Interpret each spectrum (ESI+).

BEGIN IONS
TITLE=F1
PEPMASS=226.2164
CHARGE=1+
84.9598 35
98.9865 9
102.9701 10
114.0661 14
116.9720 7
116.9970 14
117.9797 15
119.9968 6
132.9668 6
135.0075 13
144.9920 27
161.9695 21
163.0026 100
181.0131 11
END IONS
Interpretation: Unassigned. RT 6.2 min.

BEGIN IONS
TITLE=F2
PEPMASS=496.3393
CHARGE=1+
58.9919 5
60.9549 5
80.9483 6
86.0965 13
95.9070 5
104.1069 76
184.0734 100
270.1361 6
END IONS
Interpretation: Fragments are those of a lysophosphatidylcholine. Mass fits LPC 16:0, C24H50NO7P, as [M+H]+. RT 6.3 min.
Fragment ions: 184.0734 C5H15NO4P+; 104.1069 C5H14NO+; 86.0965 C5H12N+

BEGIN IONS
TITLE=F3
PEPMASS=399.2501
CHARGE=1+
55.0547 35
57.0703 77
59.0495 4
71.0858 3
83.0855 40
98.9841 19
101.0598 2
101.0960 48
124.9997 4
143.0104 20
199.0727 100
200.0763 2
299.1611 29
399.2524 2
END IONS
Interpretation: C18H39O7P, seen as [M+H]+; assigned to Tri(butoxyethyl)phosphate, CCCCOCCOP(=O)(OCCOCCCC)OCCOCCCC. Likely class: Organic phosphoric acids and derivatives. Estimated probability 0.97. RT 6.4 min.
Fragment ions: 399.2524 precursor; 299.1611 C12H28O6P+ (*OP(=O)(OCCOCCCC)OCCOCCCC); 199.0727 C6H16O5P+; 143.0104 C2H8O5P+; 101.0960 C6H13O+ (*CCOCCCC); 98.9841 H4O4P+; 83.0855 C6H11+; 59.0495 C3H7O+; 57.0703 C4H9+ (*CCCC); 55.0547 C4H7+
Ranked candidates for C18H39O7P [M+H]+: Tri(butoxyethyl)phosphate, CCCCOCCOP(=O)(OCCOCCCC)OCCOCCCC, p=0.97; other, p=0.03

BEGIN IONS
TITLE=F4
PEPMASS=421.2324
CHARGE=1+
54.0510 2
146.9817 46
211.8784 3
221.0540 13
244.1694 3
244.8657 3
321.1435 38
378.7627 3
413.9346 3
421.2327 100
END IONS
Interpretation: C18H39NaO7P+; most likely C18H39O7P as [M+Na]+. No structure assigned. Likely class: Organic phosphoric acids and derivatives. Estimated probability 0.98. RT 6.4 min.
Fragment ions: 421.2327 precursor; 321.1435 C12H27NaO6P+ (C6H12O lost); 221.0540 C6H15NaO5P+; 146.9817 C2H5NaO4P+
Ranked candidates for C18H39O7P [M+Na]+: Tri(butoxyethyl)phosphate, CCCCOCCOP(=O)(OCCOCCCC)OCCOCCCC, p=0.17; other, p=0.83

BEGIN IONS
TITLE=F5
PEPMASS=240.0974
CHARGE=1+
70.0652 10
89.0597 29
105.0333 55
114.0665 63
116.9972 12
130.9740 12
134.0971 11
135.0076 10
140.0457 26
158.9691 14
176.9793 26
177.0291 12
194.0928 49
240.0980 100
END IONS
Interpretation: Ion formula probably C10H14N3O4+. Estimated probability 0.52. RT 6.7 min.
Fragment ions: 240.0980 precursor; 194.0928 C9H12N3O2+ (CH2O2 lost); 177.0291 C8H5N2O3+ (C2H9NO lost); 140.0457 C5H6N3O2+ (C5H8O2 lost); 134.0971 C9H12N+ (CH2N2O4 lost); 114.0665 C4H8N3O+ (C6H6O3 lost); 105.0333 C7H5O+ (C3H9N3O3 lost); 89.0597 C4H9O2+ (C6H5N3O2 lost); 70.0652 C4H8N+ (C6H6N2O4 lost)

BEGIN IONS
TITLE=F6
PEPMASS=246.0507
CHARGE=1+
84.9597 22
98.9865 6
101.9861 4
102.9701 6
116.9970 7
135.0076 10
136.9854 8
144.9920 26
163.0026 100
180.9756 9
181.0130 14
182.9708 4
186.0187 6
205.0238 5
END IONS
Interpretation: Not annotated. RT 6.8 min.

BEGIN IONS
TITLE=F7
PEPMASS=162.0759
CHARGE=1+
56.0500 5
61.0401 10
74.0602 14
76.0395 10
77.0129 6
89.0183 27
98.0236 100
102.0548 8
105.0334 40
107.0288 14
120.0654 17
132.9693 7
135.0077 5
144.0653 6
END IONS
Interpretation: C6H12NO4+; most likely C6H11NO4 as [M+H]+. No structure assigned. Estimated probability 0.97. RT 6.8 min.
Fragment ions: 144.0653 C6H10NO3+ (H2O lost); 120.0654 C4H10NO3+ (C2H2O lost); 102.0548 C4H8NO2+ (C2H4O2 lost); 98.0236 C4H4NO2+ (C2H8O2 lost); 76.0395 C2H6NO2+ (C4H6O2 lost); 74.0602 C3H8NO+ (C3H4O3 lost); 56.0500 C3H6N+ (C3H6O4 lost)
Ranked candidates for C6H11NO4 [M+H]+: N-acetyl-threonine, CC(=O)NC(C(=O)O)C(C)O, p=0.06; 3-hydroxybutyroyl glycine, CC(O)CC(=O)NCC(=O)O, p=0.04; other, p=0.90

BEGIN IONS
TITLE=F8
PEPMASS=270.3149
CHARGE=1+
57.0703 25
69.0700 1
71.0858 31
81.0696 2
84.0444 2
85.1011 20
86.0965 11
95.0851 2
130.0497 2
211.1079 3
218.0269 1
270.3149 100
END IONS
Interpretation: Ion formula C18H40N+; adduct and structure open. Likely class: Organonitrogen compounds. Estimated probability 1.00. RT 6.9 min.
Fragment ions: 270.3149 precursor; 86.0965 C5H12N+ (C13H28 lost); 85.1011 C6H13+ (C12H27N lost); 71.0858 C5H11+ (C13H29N lost); 69.0700 C5H9+; 57.0703 C4H9+

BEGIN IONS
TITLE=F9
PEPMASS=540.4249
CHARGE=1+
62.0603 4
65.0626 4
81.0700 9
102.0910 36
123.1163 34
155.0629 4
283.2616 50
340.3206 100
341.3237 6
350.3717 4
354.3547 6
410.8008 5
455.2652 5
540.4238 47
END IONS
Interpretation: C31H58NO6+; most likely C31H57NO6 as [M+H]+. No structure assigned. Likely class: Fatty Acyls. Estimated probability 0.94. RT 6.9 min.
Fragment ions: 540.4238 precursor; 340.3206 C21H42NO2+; 283.2616 C18H35O2+; 123.1163 C9H15+; 102.0910 C5H12NO+; 81.0700 C6H9+; 62.0603 C2H8NO+
Ranked candidates for C31H57NO6 [M+H]+: CCCCCCCCCCCCCCCC(=O)OCCN1C(C)(C)CC(OC(=O)CCC(=O)O)CC1(C)C (in silico), p=0.23; other, p=0.77

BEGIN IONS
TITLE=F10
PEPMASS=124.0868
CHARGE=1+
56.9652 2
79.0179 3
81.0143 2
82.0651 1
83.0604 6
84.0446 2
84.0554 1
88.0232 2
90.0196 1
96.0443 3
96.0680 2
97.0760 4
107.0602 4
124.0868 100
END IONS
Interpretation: Ion formula C6H10N3+; adduct and structure open. Likely class: Diazines. Estimated probability 1.00. RT 7.2 min.
Fragment ions: 124.0868 precursor; 107.0602 C6H7N2+ (NH3 lost); 97.0760 C5H9N2+ (HCN lost); 84.0554 C3H6N3+ (C3H4 lost); 83.0604 C4H7N2+ (C2H3N lost); 82.0651 C5H8N+ (CH2N2 lost)

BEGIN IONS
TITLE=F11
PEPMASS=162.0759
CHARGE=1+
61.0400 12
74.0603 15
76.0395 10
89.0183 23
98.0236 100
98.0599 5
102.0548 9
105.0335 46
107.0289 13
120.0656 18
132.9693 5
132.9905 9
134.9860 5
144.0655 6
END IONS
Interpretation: C6H12NO4+; most likely C6H11NO4 as [M+H]+. No structure assigned. Estimated probability 0.97. RT 7.3 min.
Fragment ions: 144.0655 C6H10NO3+ (H2O lost); 120.0656 C4H10NO3+ (C2H2O lost); 102.0548 C4H8NO2+ (C2H4O2 lost); 98.0599 C5H8NO+ (CH2O2 + H2O lost); 98.0236 C4H4NO2+ (C2H8O2 lost); 76.0395 C2H6NO2+ (C4H6O2 lost); 74.0603 C3H8NO+ (C3H4O3 lost)
Ranked candidates for C6H11NO4 [M+H]+: N-acetyl-threonine, CC(=O)NC(C(=O)O)C(C)O, p=0.06; 3-hydroxybutyroyl glycine, CC(O)CC(=O)NCC(=O)O, p=0.04; other, p=0.90

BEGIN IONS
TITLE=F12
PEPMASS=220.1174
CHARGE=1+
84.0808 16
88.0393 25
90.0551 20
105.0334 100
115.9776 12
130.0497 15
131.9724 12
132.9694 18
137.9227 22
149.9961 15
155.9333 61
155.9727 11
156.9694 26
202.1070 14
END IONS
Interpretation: C9H18NO5+; most likely C9H17NO5 as [M+H]+. No structure assigned. Estimated probability 0.92. RT 7.6 min.
Fragment ions: 202.1070 C9H16NO4+ (H2O lost); 130.0497 C5H8NO3+ (C4H10O2 lost); 105.0334 C7H5O+ (C2H13NO4 lost); 90.0551 C3H8NO2+ (C6H10O3 lost); 88.0393 C3H6NO2+ (C6H12O3 lost); 84.0808 C5H10N+ (C4H8O5 lost)
Ranked candidates for C9H17NO5 [M+H]+: pantothenic acid, CC(C)(CO)C(O)C(=O)NCCC(=O)O, p=0.08; 2-[(2,4-dihydroxy-3,3-dimethylbutanoyl)amino]propanoic acid, CC(NC(=O)C(O)C(C)(C)CO)C(=O)O, p=0.05; other, p=0.87

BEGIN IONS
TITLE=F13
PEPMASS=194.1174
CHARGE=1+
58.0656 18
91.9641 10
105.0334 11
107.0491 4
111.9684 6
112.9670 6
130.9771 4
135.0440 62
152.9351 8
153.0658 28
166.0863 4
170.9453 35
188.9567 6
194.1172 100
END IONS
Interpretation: Ion formula C11H16NO2+; adduct and structure open. Estimated probability 0.96. RT 7.7 min.
Fragment ions: 194.1172 precursor; 166.0863 C9H12NO2+ (C2H4 lost); 135.0440 C8H7O2+ (C3H9N lost); 107.0491 C7H7O+ (C4H9NO lost); 105.0334 C7H5O+ (C4H11NO lost); 58.0656 C3H8N+ (C8H8O2 lost)

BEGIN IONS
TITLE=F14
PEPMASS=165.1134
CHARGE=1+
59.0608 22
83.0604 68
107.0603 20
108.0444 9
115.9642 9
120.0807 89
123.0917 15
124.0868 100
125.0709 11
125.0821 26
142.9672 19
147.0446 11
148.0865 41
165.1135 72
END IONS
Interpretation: Ion formula C8H13N4+; adduct and structure open. Estimated probability 0.94. RT 7.8 min.
Fragment ions: 165.1135 precursor; 148.0865 C8H10N3+ (NH3 lost); 125.0821 C5H9N4+ (C3H4 lost); 124.0868 C6H10N3+ (C2H3N lost); 123.0917 C7H11N2+ (CH2N2 lost); 107.0603 C6H7N2+ (C2H6N2 lost); 83.0604 C4H7N2+ (C4H6N2 lost); 59.0608 C2H7N2+ (C6H6N2 lost)

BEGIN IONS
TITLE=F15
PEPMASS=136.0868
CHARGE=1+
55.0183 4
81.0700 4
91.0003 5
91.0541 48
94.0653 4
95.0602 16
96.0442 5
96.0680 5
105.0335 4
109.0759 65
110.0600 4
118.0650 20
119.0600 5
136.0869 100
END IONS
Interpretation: Ion formula C7H10N3+; adduct and structure open. Estimated probability 1.00. RT 8.1 min.
Fragment ions: 136.0869 precursor; 119.0600 C7H7N2+ (NH3 lost); 109.0759 C6H9N2+ (HCN lost); 95.0602 C5H7N2+ (C2H3N lost); 94.0653 C6H8N+ (CH2N2 lost); 81.0700 C6H9+ (CHN3 lost)

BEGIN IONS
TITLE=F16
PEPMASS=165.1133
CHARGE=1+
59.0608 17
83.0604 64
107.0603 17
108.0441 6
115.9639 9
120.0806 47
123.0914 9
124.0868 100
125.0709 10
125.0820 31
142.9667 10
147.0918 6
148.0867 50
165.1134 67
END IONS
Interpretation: Ion formula C8H13N4+; adduct and structure open. Estimated probability 0.94. RT 8.3 min.
Fragment ions: 165.1134 precursor; 148.0867 C8H10N3+ (NH3 lost); 125.0820 C5H9N4+ (C3H4 lost); 124.0868 C6H10N3+ (C2H3N lost); 123.0914 C7H11N2+ (CH2N2 lost); 107.0603 C6H7N2+ (C2H6N2 lost); 83.0604 C4H7N2+ (C4H6N2 lost); 59.0608 C2H7N2+ (C6H6N2 lost)

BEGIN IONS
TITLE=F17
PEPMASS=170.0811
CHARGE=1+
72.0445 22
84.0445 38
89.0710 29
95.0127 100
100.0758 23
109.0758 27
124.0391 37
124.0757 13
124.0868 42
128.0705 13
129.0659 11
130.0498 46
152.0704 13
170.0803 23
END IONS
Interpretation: Ion formula C8H12NO3+; adduct and structure open. Estimated probability 1.00. RT 8.3 min.
Fragment ions: 170.0803 precursor; 152.0704 C8H10NO2+ (H2O lost); 130.0498 C5H8NO3+ (C3H4 lost); 128.0705 C6H10NO2+ (C2H2O lost); 124.0757 C7H10NO+ (CH2O2 lost); 124.0391 C6H6NO2+ (C2H6O lost); 100.0758 C5H10NO+ (C3H2O2 lost); 95.0127 C5H3O2+ (C3H9NO lost); 84.0445 C4H6NO+ (C4H6O2 lost); 72.0445 C3H6NO+ (C5H6O2 lost)

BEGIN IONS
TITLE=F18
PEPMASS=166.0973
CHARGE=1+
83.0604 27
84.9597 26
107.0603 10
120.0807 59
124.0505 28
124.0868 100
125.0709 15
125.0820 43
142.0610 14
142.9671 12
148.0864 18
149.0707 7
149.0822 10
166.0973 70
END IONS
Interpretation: C8H12N3O+; most likely C8H11N3O as [M+H]+. No structure assigned. Estimated probability 0.95. RT 8.3 min.
Fragment ions: 166.0973 precursor; 149.0707 C8H9N2O+ (NH3 lost); 148.0864 C8H10N3+ (H2O lost); 125.0709 C6H9N2O+ (C2H3N lost); 124.0868 C6H10N3+ (C2H2O lost); 124.0505 C5H6N3O+ (C3H6 lost); 107.0603 C6H7N2+ (C2H5NO lost); 83.0604 C4H7N2+ (C4H5NO lost)
Ranked candidates for C8H11N3O [M+H]+: CC(=O)Nc1cc(C)cc(N)n1 (in silico), p=0.05; CC(=O)Nc1ccc(C)c(N)n1 (in silico), p=0.03; CC(=O)Nc1nc(N)ccc1C (in silico), p=0.03; other, p=0.89

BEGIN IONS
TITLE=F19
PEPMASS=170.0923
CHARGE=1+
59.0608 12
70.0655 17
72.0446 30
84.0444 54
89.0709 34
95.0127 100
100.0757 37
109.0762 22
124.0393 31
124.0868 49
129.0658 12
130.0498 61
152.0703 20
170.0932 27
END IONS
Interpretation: C7H12N3O2+; most likely C7H11N3O2 as [M+H]+. No structure assigned. Likely class: Carboxylic acids and derivatives. Estimated probability 0.94. RT 8.5 min.
Fragment ions: 170.0932 precursor; 129.0658 C5H9N2O2+ (C2H3N lost); 124.0868 C6H10N3+ (CH2O2 lost); 124.0393 C6H6NO2+ (CH6N2 lost); 109.0762 C6H9N2+ (CH3NO2 lost); 100.0757 C5H10NO+ (C2H2N2O lost); 95.0127 C5H3O2+ (C2H9N3 lost); 89.0709 C3H9N2O+ (C4H3NO lost); 84.0444 C4H6NO+ (C3H6N2O lost); 72.0446 C3H6NO+ (C4H6N2O lost); 70.0655 C4H8N+ (C3H4N2O2 lost); 59.0608 C2H7N2+ (C5H5NO2 lost)
Ranked candidates: 3-methylhistidine, C[n+]1c[nH]cc1CC(N)C(=O)O as [M+H]+, p=0.07; 1-Methyl-L-histidine, Cn1cnc(CC(N)C(=O)O)c1 as [M+H]+, p=0.06; other, p=0.87

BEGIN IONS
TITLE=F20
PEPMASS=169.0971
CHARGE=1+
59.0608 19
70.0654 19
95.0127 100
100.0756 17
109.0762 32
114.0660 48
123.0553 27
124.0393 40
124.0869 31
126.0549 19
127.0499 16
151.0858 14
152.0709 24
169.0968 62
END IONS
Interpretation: C8H13N2O2+; most likely C8H12N2O2 as [M+H]+. No structure assigned. Estimated probability 0.94. RT 8.5 min.
Fragment ions: 169.0968 precursor; 152.0709 C8H10NO2+ (NH3 lost); 151.0858 C8H11N2O+ (H2O lost); 127.0499 C5H7N2O2+ (C3H6 lost); 126.0549 C6H8NO2+ (C2H5N lost); 124.0393 C6H6NO2+ (C2H7N lost); 123.0553 C6H7N2O+ (C2H6O lost); 109.0762 C6H9N2+ (C2H4O2 lost); 100.0756 C5H10NO+ (C3H3NO lost); 95.0127 C5H3O2+ (C3H10N2 lost); 70.0654 C4H8N+ (C4H5NO2 lost); 59.0608 C2H7N2+ (C6H6O2 lost)
Ranked candidates for C8H12N2O2 [M+H]+: N-(3-aminopropyl)furan-2-carboxamide, NCCCNC(=O)c1ccco1, p=0.49; other, p=0.51

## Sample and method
Sample origin: Homo sapiens
MS platform: Q Exactive
Study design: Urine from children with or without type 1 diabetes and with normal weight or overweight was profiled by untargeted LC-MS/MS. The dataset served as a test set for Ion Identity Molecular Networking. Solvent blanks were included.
This injection: material: urine; method: C18 RP-UHPLC, positive mode, Q Exactive; clinical group: no diabetes, overweight
Title: IIN - Seed Urine Data
